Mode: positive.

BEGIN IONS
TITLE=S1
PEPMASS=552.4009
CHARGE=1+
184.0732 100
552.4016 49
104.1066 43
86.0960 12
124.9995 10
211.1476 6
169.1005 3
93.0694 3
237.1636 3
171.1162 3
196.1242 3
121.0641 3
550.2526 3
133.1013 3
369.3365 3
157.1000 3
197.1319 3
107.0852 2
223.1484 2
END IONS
lysophosphatidylcholine; LPC 20:0; C28H58NO7P; [M+H]+. Retention time: 15.5 min.
Assigned peaks: 86.0960 = C5H12N+ | 104.1066 = C5H14NO+ | 124.9995 = C2H6O4P+ | 184.0732 = C5H15NO4P+ | 211.1476 = C16H19+ | 552.4016 = precursor

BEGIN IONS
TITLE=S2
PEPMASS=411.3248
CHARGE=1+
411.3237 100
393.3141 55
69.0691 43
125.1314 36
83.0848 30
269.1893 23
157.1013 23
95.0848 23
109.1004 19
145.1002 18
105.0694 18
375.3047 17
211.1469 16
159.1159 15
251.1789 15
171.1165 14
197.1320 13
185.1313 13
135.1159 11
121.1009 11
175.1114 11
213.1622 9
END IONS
Composition C28H43O2+; not identified further. Retention time: 15.6 min.
Assigned peaks: 69.0691 = C5H9+ | 83.0848 = C6H11+ | 95.0848 = C7H11+ | 105.0694 = C8H9+ | 109.1004 = C8H13+ | 121.1009 = C9H13+ | 125.1314 = C9H17+ | 135.1159 = C10H15+ | 145.1002 = C11H13+ | 157.1013 = C12H13+ | 159.1159 = C12H15+ | 171.1165 = C13H15+ | 175.1114 = C12H15O+ | 185.1313 = C14H17+ | 197.1320 = C15H17+ | 211.1469 = C16H19+ | 251.1789 = C19H23+ (loss of C9H20O2) | 269.1893 = C19H25O+ (loss of C9H18O) | 375.3047 = C28H39+ (loss of 2 H2O) | 393.3141 = C28H41O+ (loss of H2O) | 411.3237 = precursor

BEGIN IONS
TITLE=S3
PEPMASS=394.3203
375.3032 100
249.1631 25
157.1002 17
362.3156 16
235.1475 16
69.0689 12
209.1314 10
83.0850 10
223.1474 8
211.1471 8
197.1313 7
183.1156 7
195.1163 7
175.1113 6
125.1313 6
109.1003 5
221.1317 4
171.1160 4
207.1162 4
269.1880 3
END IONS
Unassigned. Retention time: 15.7 min.

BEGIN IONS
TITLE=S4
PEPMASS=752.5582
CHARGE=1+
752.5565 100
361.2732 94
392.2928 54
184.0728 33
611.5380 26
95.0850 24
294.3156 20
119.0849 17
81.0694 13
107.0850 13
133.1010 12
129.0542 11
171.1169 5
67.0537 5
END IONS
Composition C43H79NO7P+; not identified further. Retention time: 16.0 min.
Assigned peaks: 67.0537 = C5H7+ | 81.0694 = C6H9+ | 95.0850 = C7H11+ | 107.0850 = C8H11+ | 119.0849 = C9H11+ | 129.0542 = C6H9O3+ | 133.1010 = C10H13+ | 171.1169 = C13H15+ | 184.0728 = C5H15NO4P+ | 294.3156 = C20H40N+ | 361.2732 = C23H37O3+ | 392.2928 = C27H38NO+ | 611.5380 = C41H71O3+ (loss of C2H8NO4P) | 752.5565 = precursor

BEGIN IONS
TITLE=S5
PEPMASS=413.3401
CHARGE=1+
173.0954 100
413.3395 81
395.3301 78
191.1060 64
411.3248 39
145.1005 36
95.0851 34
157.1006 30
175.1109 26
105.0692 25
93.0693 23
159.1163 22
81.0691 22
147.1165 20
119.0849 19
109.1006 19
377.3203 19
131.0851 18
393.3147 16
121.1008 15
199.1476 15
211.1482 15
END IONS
Composition C28H45O2+; not identified further. Retention time: 16.2 min.
Assigned peaks: 81.0691 = C6H9+ | 93.0693 = C7H9+ | 95.0851 = C7H11+ | 105.0692 = C8H9+ | 109.1006 = C8H13+ | 119.0849 = C9H11+ | 121.1008 = C9H13+ | 131.0851 = C10H11+ | 145.1005 = C11H13+ | 147.1165 = C11H15+ | 157.1006 = C12H13+ | 159.1163 = C12H15+ | 173.0954 = C12H13O+ | 175.1109 = C12H15O+ | 191.1060 = C12H15O2+ | 199.1476 = C15H19+ | 211.1482 = C16H19+ | 377.3203 = C28H41+ (loss of 2 H2O) | 395.3301 = C28H43O+ (loss of H2O) | 413.3395 = precursor

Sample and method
Sample origin: Orbicella faveolata
Mass spectrometer: impact II
Study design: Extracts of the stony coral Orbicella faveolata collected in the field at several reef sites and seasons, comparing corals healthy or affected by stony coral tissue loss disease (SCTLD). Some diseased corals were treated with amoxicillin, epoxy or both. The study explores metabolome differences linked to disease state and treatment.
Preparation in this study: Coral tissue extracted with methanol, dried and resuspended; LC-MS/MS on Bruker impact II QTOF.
Run details: material: coral tissue extract; time: Fall; health: healthy (SCTLD absent); setting: ECA; treatment: epoxy
Project: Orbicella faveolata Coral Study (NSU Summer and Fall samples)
